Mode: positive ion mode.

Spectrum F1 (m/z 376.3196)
104.0760  28
105.0693  68 "C8H9+"
106.0713  51
121.0655  116 "C8H9O+"
122.1058  31
138.0929  160 "C8H12NO+"
140.0536  82
141.0528  53
148.0745  35 "C9H10NO+"
157.0748  49
163.0980  34
195.1222  31
201.0267  39
220.9305  52
247.0976  34
286.1098  32
291.2837  30
296.0617  37
297.2000  33
356.1257  36
357.1088  49
358.1134  28
358.3109  356 "C24H40NO+"
358.3715  28
359.3113  115
373.2353  33
374.0950  29
376.3206  1000 "C24H42NO2+ (precursor)"
Call: Composition C24H42NO2+; not identified further. Estimated probability 0.91. Observed at 8.2 min.

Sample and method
Species: Cyanobacteria
MS platform: maXis
Preparation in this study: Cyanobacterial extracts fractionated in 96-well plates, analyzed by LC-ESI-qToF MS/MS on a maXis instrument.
Method: LC-ESI-qToF MS/MS, maXis
Project: Cyanobacteria
